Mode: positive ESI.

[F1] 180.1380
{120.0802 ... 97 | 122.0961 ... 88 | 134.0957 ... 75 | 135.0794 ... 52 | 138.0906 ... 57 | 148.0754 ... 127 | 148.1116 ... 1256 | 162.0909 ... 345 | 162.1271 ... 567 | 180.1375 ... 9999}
Ion formula C11H18NO+; adduct and structure open. Eluted at 0.6 min.
Assigned peaks: 120.0802 C8H10N+; 122.0961 C8H12N+; 134.0957 C9H12N+; 135.0794 C9H11O+; 138.0906 C8H12NO+; 148.1116 C10H14N+; 162.1271 C11H16N+; 180.1375 precursor

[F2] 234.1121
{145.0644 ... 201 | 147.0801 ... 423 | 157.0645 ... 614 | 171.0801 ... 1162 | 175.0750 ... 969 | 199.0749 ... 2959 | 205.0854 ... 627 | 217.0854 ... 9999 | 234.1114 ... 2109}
Ion formula C13H16NO3+; adduct and structure open. Eluted at 2.4 min.
Assigned peaks: 147.0801 C10H11O+; 157.0645 C11H9O+; 171.0801 C12H11O+; 175.0750 C11H11O2+; 199.0749 C13H11O2+; 205.0854 C12H13O3+; 217.0854 C13H13O3+; 234.1114 precursor

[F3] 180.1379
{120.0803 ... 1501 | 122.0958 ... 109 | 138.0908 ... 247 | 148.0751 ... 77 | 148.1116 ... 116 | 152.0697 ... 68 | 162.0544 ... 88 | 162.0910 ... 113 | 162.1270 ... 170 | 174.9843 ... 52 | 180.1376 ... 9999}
Ion formula C11H18NO+; adduct and structure open. Eluted at 1.8 min.
Assigned peaks: 120.0803 C8H10N+; 122.0958 C8H12N+; 138.0908 C8H12NO+; 148.1116 C10H14N+; 162.1270 C11H16N+; 180.1376 precursor

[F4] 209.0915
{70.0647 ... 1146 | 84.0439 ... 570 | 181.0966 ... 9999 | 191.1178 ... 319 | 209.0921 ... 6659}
Best ion formula, uncertain: C10H13N2O3+. Eluted at 1.5 min.
Assigned peaks: 70.0647 C4H8N+; 84.0439 C4H6NO+; 181.0966 C9H13N2O2+; 209.0921 precursor
Ranked candidates: Cyclo(Pro-Glu), O=C(O)CCC1NC(=O)C2CCCN2C1=O as [M+H-H2O]+: 0.49; 1,7-diazatricyclo[7.3.0.03,7]dodecane-2,6,8-trione, O=C1C2CCC(=O)N2C(=O)C2CCCN12 as [M+H]+: 0.14; not listed: 0.37

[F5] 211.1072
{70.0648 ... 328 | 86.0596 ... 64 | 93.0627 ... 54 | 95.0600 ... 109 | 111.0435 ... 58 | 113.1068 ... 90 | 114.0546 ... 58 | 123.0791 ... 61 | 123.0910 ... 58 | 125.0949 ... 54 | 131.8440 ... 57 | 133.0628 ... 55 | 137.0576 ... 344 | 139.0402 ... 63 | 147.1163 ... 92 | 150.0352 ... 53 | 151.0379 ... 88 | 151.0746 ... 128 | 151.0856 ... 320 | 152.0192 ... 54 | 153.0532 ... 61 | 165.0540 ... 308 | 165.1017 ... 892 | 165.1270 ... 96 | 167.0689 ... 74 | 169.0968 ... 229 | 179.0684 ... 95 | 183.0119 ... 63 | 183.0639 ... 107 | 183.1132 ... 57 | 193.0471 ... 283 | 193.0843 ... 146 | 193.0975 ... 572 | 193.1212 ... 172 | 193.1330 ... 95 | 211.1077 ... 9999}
Ion formula C10H15N2O3+; adduct and structure open. Class: Carboxylic acids and derivatives. Eluted at 1.2 min.
Assigned peaks: 70.0648 C4H8N+; 86.0596 C4H8NO+; 95.0600 C5H7N2+; 111.0435 C6H7O2+; 113.1068 C6H13N2+; 114.0546 C5H8NO2+; 123.0791 C8H11O+; 123.0910 C7H11N2+; 125.0949 C8H13O+; 151.0379 C8H7O3+; 151.0746 C9H11O2+; 151.0856 C8H11N2O+; 153.0532 C8H9O3+; 165.0540 C9H9O3+; 165.1017 C9H13N2O+; 167.0689 C9H11O3+; 169.0968 C8H13N2O2+; 183.1132 C9H15N2O2+; 211.1077 precursor
Ranked candidates for C10H14N2O3 [M+H]+: Cyclic-Pro-hyp, O=C1C2CC(O)CN2C(=O)C2CCCN12: 0.07; Pelopurin A, O=C1C2CCCN2C(=O)C2(O)CCCN12: 0.06; not listed: 0.87

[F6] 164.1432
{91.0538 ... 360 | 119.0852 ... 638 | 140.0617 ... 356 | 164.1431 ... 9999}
Ion formula C11H18N+; adduct and structure open. Eluted at 2.9 min.
Assigned peaks: 91.0538 C7H7+; 119.0852 C9H11+; 164.1431 precursor

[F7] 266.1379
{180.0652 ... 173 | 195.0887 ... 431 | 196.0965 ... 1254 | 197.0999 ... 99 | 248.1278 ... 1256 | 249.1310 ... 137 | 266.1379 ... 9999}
Ion formula C14H20NO4+; adduct and structure open. Eluted at 3.4 min.
Assigned peaks: 180.0652 C9H10NO3+; 195.0887 C10H13NO3+•; 196.0965 C10H14NO3+; 248.1278 C14H18NO3+; 266.1379 precursor

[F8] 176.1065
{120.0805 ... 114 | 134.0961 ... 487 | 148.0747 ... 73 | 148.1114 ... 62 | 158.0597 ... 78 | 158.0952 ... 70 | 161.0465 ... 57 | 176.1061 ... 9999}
Ion formula C11H14NO+; adduct and structure open. Eluted at 1.5 min.
Assigned peaks: 120.0805 C8H10N+; 134.0961 C9H12N+; 148.0747 C9H10NO+; 148.1114 C10H14N+; 158.0952 C11H12N+; 176.1061 precursor

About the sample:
Source given for the study: environmental samples
MS platform: LTQ Orbitrap Elite
Method: LC-MS/MS positive mode, LTQ Orbitrap Elite
Material: aerosol
Site: Border Field
Latitude and longitude as deposited: 32.54 N, 117.12 W
Setting: coastal air
Title: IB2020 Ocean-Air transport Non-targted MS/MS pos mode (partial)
